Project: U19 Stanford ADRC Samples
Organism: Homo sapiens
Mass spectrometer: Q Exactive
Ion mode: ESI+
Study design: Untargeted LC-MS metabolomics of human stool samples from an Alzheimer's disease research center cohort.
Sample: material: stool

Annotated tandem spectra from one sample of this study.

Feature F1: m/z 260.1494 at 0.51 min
strong (>30%): 86.0966 [C5H12N+] 260.1494 [precursor] 157.1337 178.1229 [C11H16NO+] 214.1440 [C11H20NO3+]
medium (5-30%): 242.1389 [C12H20NO4+] 112.0758 [C6H10NO+] 84.0809 [C5H10N+] 101.0599 [C5H9O2+] 100.0758 [C5H10NO+] 185.1288 70.0655 [C4H8N+] 145.0732 142.0865 [C7H12NO2+] 128.0709 [C6H10NO2+] 140.0710 [C7H10NO2+] 81.0700 [C6H9+] 124.0759 [C7H10NO+] 55.0548 [C4H7+] 130.0867 [C6H12NO2+] 244.1185 [C11H18NO5+] 224.1280 [C12H18NO3+] 86.0601 [C4H8NO+] 144.1023 [C7H14NO2+] 160.0970 [C7H14NO3+] 88.0394 [C3H6NO2+] 242.1032 196.1340 [C11H18NO2+] 116.0708 [C5H10NO2+] 179.1264 83.0493 [C5H7O+] 202.1077 [C9H16NO4+] 189.1236 118.0863 [C5H12NO2+]
weak (<5%): 98.0601 [C5H8NO+] 128.1072 [C7H14NO+]
Ion C12H22NO5+, likely [M+H]+ of C12H21NO5; structure open.

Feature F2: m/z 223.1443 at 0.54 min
strong (>30%): 223.1443 [precursor] 123.0919 [C7H11N2+] 101.0599 [C5H9O2+] 206.0928 55.0548 [C4H7+] 112.0507
medium (5-30%): 83.0493 [C5H7O+] 205.0975 164.0821 165.0549 162.0551 59.0496 [C3H7O+] 139.0506 [C6H7N2O2+] 125.0964 93.0699 [C7H9+] 124.0954 87.0442 [C4H7O2+] 58.0656 [C3H8N+] 121.0651 [C8H9O+]
weak (<5%): 122.0603 [C7H8NO+] 102.0632 206.1181 [C12H16NO2+] 207.0960 107.0856 [C8H11+] 125.0712 [C6H9N2O+] 207.1126 [C11H15N2O2+]
The ion is C12H19N2O2+.

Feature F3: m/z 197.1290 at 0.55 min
strong (>30%): 197.1290 [precursor] 97.0762 [C5H9N2+]
medium (5-30%): 81.0337 [C5H5O+] 101.0599 [C5H9O2+] 55.0548 [C4H7+] 167.1182 [C9H15N2O+]
weak (<5%): 96.0445 [C5H6NO+] 179.1182 [C10H15N2O+] 85.0286 [C4H5O2+] 152.0710 [C8H10NO2+] 180.0658 83.0494 [C5H7O+] 89.0598 98.0795 181.1338 178.0865 90.0632
Ion formula probably C10H17N2O2+.

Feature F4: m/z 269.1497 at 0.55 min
strong (>30%): 269.1498 [precursor]
medium (5-30%): 169.0974 [C8H13N2O2+] 69.0451 [C3H5N2+] 101.0599 [C5H9O2+] 55.0548 [C4H7+] 153.0410
weak (<5%): 124.0873 123.0794 83.0493 [C5H7O+] 170.1007 251.1393 [C13H19N2O3+] 211.1083 [C10H15N2O3+] 252.1235 [C13H18NO4+] 142.0867 [C7H12NO2+] 125.0906 151.0982 122.0716 127.0393 [C6H7O3+] 124.0828 59.0496 [C3H7O+] 121.0651 [C8H9O+] 118.0864 [C5H12NO2+] 117.0547 [C5H9O3+] 152.0710 [C8H10NO2+] 154.0864 [C8H12NO2+]
Ion formula probably C13H21N2O4+.
Possible structures for C13H21N2O4 [M]+ (probability): O=C(O)CCCCn1cc[n+](CCCCC(=O)O)c1 (in silico), p=17% | not listed, p=83%

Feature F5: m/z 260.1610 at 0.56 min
strong (>30%): 143.1182 [C7H15N2O+] 86.0966 [C5H12N+] 242.1503 [C11H20N3O3+]
medium (5-30%): 197.1290 [C10H17N2O2+] 214.1442 171.1131 [C8H15N2O2+] 243.1337 [C11H19N2O4+] 157.1337 [C8H17N2O+] 75.0556 [C2H7N2O+] 242.1387 100.0758 [C5H10NO+] 152.0708 [C8H10NO2+] 132.1023 [C6H14NO2+] 101.0598 [C5H9O2+] 84.0809 [C5H10N+] 83.0606 [C4H7N2+] 130.0866 [C6H12NO2+] 118.0864 [C5H12NO2+] 84.0445 [C4H6NO+] 70.0655 [C4H8N+] 244.1179 185.1287 [C9H17N2O2+] 129.0661 [C5H9N2O2+] 144.1212 196.1449 [C10H18N3O+] 116.0709 [C5H10NO2+] 112.0759 [C6H10NO+] 74.0603 [C3H8NO+] 128.0709 [C6H10NO2+] 216.1231 [C10H18NO4+] 198.1133 [C10H16NO3+]
weak (<5%): 111.0442 [C6H7O2+] 69.0339 [C4H5O+] 178.1229 242.1757 85.0286 [C4H5O2+]
Ion C11H22N3O4+, likely [M+H]+ of C11H21N3O4; structure open.

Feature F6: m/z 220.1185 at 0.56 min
strong (>30%): 100.0758 [C5H10NO+] 220.1198 [precursor]
medium (5-30%): 111.0442 [C6H7O2+] 121.0763 144.1022 [C7H14NO2+] 88.0394 [C3H6NO2+] 148.0620 202.1082 [C9H16NO4+] 184.0973 [C9H14NO3+] 156.1021 [C8H14NO2+] 101.0600 [C5H9O2+] 185.0814 [C9H13O4+] 202.0870 202.1446 175.0871 178.1230 176.1185 82.0653 [C5H8N+] 58.0657 [C3H8N+] 119.0495 [C8H7O+] 140.0710 [C7H10NO2+] 160.0758 83.0494 [C5H7O+] 95.0604 126.0916 [C7H12NO+] 167.0705 [C9H11O3+] 203.0823 202.0174 174.0915 125.0599 [C7H9O2+] 55.0547 [C4H7+] 74.0604 [C3H8NO+] 139.0759 [C8H11O2+] 203.0924 [C9H15O5+] 97.0650 [C6H9O+] 112.0760 [C6H10NO+]
The ion is C9H18NO5+.

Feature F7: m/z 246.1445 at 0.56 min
strong (>30%): 246.1445 [precursor] 100.0758 [C5H10NO+]
medium (5-30%): 101.0598 [C5H9O2+] 118.0864 [C5H12NO2+] 104.0707 [C4H10NO2+] 87.0442 [C4H7O2+] 228.1232 86.0602 [C4H8NO+] 143.1182 [C7H15N2O+] 83.0493 [C5H7O+] 86.0965 [C5H12N+] 200.1287
weak (<5%): 182.1180 55.0548 [C4H7+] 114.0664 [C4H8N3O+] 145.0974 [C6H13N2O2+] 166.0864 [C9H12NO2+] 212.0921 70.0654 [C4H8N+] 138.0917 [C8H12NO+] 230.1029 84.0809 [C5H10N+] 184.0974 [C9H14NO3+] 102.0631 130.0865 [C6H12NO2+] 194.0818 72.0811 [C4H10N+] 171.1129 [C8H15N2O2+] 119.0898 82.0653 [C5H8N+] 186.1130 [C9H16NO3+]
The ion is C10H20N3O4+.

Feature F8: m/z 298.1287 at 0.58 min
strong (>30%): 280.1181 [C14H18NO5+] 234.1127 [C13H16NO3+] 262.1076 [C14H16NO4+] 120.0810 [C8H10N+]
medium (5-30%): 281.1217 131.0580 132.0811 [C9H10N+] 216.1021 [C13H14NO2+] 252.1232 [C13H18NO4+] 198.0919 [C13H12NO+] 235.1162 91.0543 [C7H7+] 263.1112 130.0655 [C9H8N+] 156.0810 [C11H10N+] 166.0864 [C9H12NO2+] 144.0810 [C10H10N+] 244.0971 [C14H14NO3+] 85.0286 [C4H5O2+] 298.1272 [precursor] 101.0598 226.1076
weak (<5%): 108.0445 87.0442 [C4H7O2+] 181.0975 178.0866 [C10H12NO2+]
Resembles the [M+H]+ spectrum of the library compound (O=CC(NC(Cc1ccccc1)C(=O)O)C(O)C(O)C(O)CO, m/z 328.1391); the precursor differs by -CH2O. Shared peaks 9, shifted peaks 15. Ion C14H20NO6+, neutral C14H19NO6. The scaffold is a hypothesis.

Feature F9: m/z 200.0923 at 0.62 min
strong (>30%): 154.0865 [C8H12NO2+]
medium (5-30%): 200.0923 [precursor] 126.0916 [C7H12NO+] 155.0897 182.0816 [C9H12NO3+] 155.0705 [C8H11O3+]
Ion formula probably C9H14NO4+.

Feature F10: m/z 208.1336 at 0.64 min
strong (>30%): 208.1337 [precursor] 108.0810 [C7H10N+] 101.0599 [C5H9O2+]
medium (5-30%): 55.0548 [C4H7+] 103.0392 87.0442 [C4H7O2+] 83.0494 [C5H7O+] 110.0603 [C6H8NO+] 59.0497 [C3H7O+] 148.1124 [C10H14N+] 89.0599 109.0844 163.0965
weak (<5%): 103.0755 [C5H11O2+] 191.1185
The ion is C12H18NO2+.

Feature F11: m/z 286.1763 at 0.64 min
strong (>30%): 116.0708 [C5H10NO2+] 143.1183 [C7H15N2O+] 70.0655 [C4H8N+] 72.0811 [C4H10N+]
medium (5-30%): 142.0503 [C6H8NO3+] 86.0965 [C5H12N+] 180.1021 [C10H14NO2+] 130.0867 [C6H12NO2+] 100.0759 [C5H10NO+] 185.1652 [C10H21N2O+] 171.1129 [C8H15N2O2+] 112.0759 [C6H10NO+] 186.0764 [C8H12NO4+] 114.0664 [C4H8N3O+] 269.1487 250.1190 142.0866 [C7H12NO2+] 84.0808 [C5H10N+] 124.0872 [C6H10N3+] 140.0709 [C7H10NO2+] 268.1294 117.0740 101.0597 [C5H9O2+] 144.0658 [C6H10NO3+] 213.1602 [C11H21N2O2+] 142.1228 [C8H16NO+] 268.1177 128.0710 [C6H10NO2+]
weak (<5%): 170.0448 [C7H8NO4+] 112.0871 [C5H10N3+] 204.1136 [C11H14N3O+] 114.0551 [C5H8NO2+] 268.1541 269.1134 225.1227
Ion C13H24N3O4+, likely [M+H]+ of C13H23N3O4; structure open.
Possible structures for C13H23N3O4 [M+H]+ (probability): Ala-Val-Pro, CC(N)C(=O)NC(C(=O)N1CCCC1C(=O)O)C(C)C, p=6% | Gly-Leu-Pro, CC(C)CC(NC(=O)CN)C(=O)N1CCCC1C(=O)O, p=4% | Val-Ala-Pro, CC(NC(=O)C(N)C(C)C)C(=O)N1CCCC1C(=O)O, p=3% | not listed, p=87%

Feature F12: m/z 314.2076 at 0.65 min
strong (>30%): 314.2077 [precursor] 149.0600 [C9H9O2+] 185.1289 [C9H17N2O2+] 137.0602 [C8H9O2+] 118.0865 [C5H12NO2+] 179.0706 116.0708 [C5H10NO2+]
medium (5-30%): 147.0444 [C9H7O2+] 101.0599 [C5H9O2+] 187.1445 [C9H19N2O2+] 130.0867 [C6H12NO2+] 173.1287 [C8H17N2O2+] 213.1238 [C10H17N2O3+] 171.1131 [C8H15N2O2+] 140.1075 [C8H14NO+] 144.1023 [C7H14NO2+] 55.0548 [C4H7+] 70.0655 [C4H8N+] 84.0810 [C5H10N+] 113.0710 [C5H9N2O+] 126.0551 [C6H8NO2+] 126.0916 [C7H12NO+] 167.1181 [C9H15N2O+] 197.1290 [C10H17N2O2+] 100.0757 [C5H10NO+] 180.0739 156.1021 [C8H14NO2+] 112.0759 [C6H10NO+] 105.0336 [C7H5O+] 170.1179 [C9H16NO2+] 226.1077 [C11H16NO4+] 95.0604 [C5H7N2+] 83.0493 [C5H7O+] 140.0711 [C7H10NO2+] 148.0475 296.1124
Ion formula probably C15H28N3O4+. This ion alone may not settle the call.

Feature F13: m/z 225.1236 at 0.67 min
strong (>30%): 225.1234 [precursor] 125.0712 [C6H9N2O+]
medium (5-30%): 101.0599 [C5H9O2+] 126.0552 [C6H8NO2+] 163.1231 [C10H15N2+] 148.0998 [C9H12N2+•] 55.0548 [C4H7+] 133.0321 208.0970 [C11H14NO3+] 180.0658 [C9H10NO3+] 107.0493 [C7H7O+] 208.1082 197.0813 176.0708 [C10H10NO2+] 165.0549 [C9H9O3+] 83.0493 [C5H7O+] 190.0980 206.0789
weak (<5%): 93.0700 [C7H9+] 87.0442 [C4H7O2+] 121.0649 [C8H9O+] 118.0864 [C5H12NO2+] 207.1132 [C11H15N2O2+] 70.0655 [C4H8N+] 163.0966 59.0496 [C3H7O+] 126.0744 179.1183 [C10H15N2O+] 148.0762 [C9H10NO+] 103.0390 [C4H7O3+] 164.1266 132.0811 [C9H10N+] 155.0704 [C8H11O3+] 165.1024 [C9H13N2O+] 166.1230 [C10H16NO+] 108.0444 [C6H6NO+]
Ion C11H17N2O3+, likely [M+H]+ of C11H16N2O3; structure open.

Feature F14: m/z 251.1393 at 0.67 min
strong (>30%): 251.1392 [precursor]
medium (5-30%): 100.0758 [C5H10NO+] 101.0598 [C5H9O2+] 151.0868 [C8H11N2O+]
weak (<5%): 55.0548 [C4H7+] 107.0492 [C7H7O+] 137.0462 235.1441 83.0493 [C5H7O+] 56.0500 [C3H6N+] 118.0864 [C5H12NO2+] 152.0709 [C8H10NO2+] 152.0900 102.0632
The ion is C13H19N2O3+.

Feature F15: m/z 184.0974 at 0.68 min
strong (>30%): 138.0918 [C8H12NO+] 170.0801 84.0446 [C4H6NO+]
medium (5-30%): 166.0865 [C9H12NO2+] 101.0599 [C5H9O2+] 166.0502 55.0548 [C4H7+] 113.9639 125.0236 [C6H5O3+] 184.0972 [precursor] 139.0950 84.9598 140.0710 [C7H10NO2+] 125.0600 [C7H9O2+] 149.0712 167.0818 153.0549 [C8H9O3+] 117.9800 114.9639 123.0806 [C8H11O+] 114.9566 97.0649 [C6H9O+] 95.0856 [C7H11+] 83.0494 [C5H7O+] 85.0650 [C5H9O+]
weak (<5%): 107.0857 [C8H11+] 124.0761 [C7H10NO+] 93.0699 [C7H9+] 109.0649 [C7H9O+] 95.0492 [C6H7O+] 116.9721 167.0708 [C9H11O3+] 115.9645 121.1014
The ion is C9H14NO3+.

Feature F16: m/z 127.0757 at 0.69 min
strong (>30%): 85.0286 [C4H5O2+] 81.0701 [C6H9+] 127.0760 [precursor]
medium (5-30%): 81.0337 [C5H5O+] 108.0445 100.0245 82.0653 84.9599 105.0035 79.0545 [C6H7+] 109.0286 109.0650 [C7H9O+] 85.0650 [C5H9O+] 71.0495 [C4H7O+] 57.0340 [C3H5O+] 86.9928 83.0494 [C5H7O+] 100.0758 55.0547 [C4H7+] 110.0602 82.0140 80.0497
weak (<5%): 110.0089 55.0184 [C3H3O+] 67.0547 [C5H7+] 109.0480 82.0735 118.0350
The ion is C7H11O2+.

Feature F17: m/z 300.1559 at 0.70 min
strong (>30%): 300.1557 [precursor]
medium (5-30%): 282.1450 [C13H20N3O4+] 182.0929 [C8H12N3O2+] 144.1022 [C7H14NO2+] 101.0599 [C5H9O2+] 214.1190 [C9H16N3O3+] 126.0917 [C7H12NO+] 196.1086 [C9H14N3O2+]
weak (<5%): 154.0977 [C7H12N3O+] 100.0758 [C5H10NO+] 82.0654 [C5H8N+] 70.0655 [C4H8N+] 55.0547 [C4H7+] 283.1504 87.0442 [C4H7O2+] 116.0708 [C5H10NO2+] 89.0599 [C4H9O2+] 114.0664 [C4H8N3O+] 83.0494 [C5H7O+] 226.1077 [C11H16NO4+] 133.0863 [C6H13O3+] 140.0712 [C7H10NO2+] 154.0866 [C8H12NO2+] 86.0967 [C5H12N+] 127.0393 [C6H7O3+] 98.0966 [C6H12N+] 183.1500 [C10H19N2O+] 253.1548 204.0638 138.0919 [C8H12NO+] 281.1494 86.0602 [C4H8NO+] 183.0960 187.1082 [C8H15N2O3+] 168.1135 [C8H14N3O+] 130.0866 [C6H12NO2+]
Ion formula probably C13H22N3O5+.

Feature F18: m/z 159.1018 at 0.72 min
strong (>30%): 97.0649 [C6H9O+] 141.0914 [C8H13O2+]
medium (5-30%): 113.9639 100.0758 81.0701 [C6H9+] 123.0807 [C8H11O+] 131.9746 95.0856 [C7H11+] 98.0683 113.0599 [C6H9O2+]
weak (<5%): 128.9510 142.0947 71.0495 [C4H7O+]
Ion C8H15O3+, likely [M+H]+ of C8H14O3; structure open.
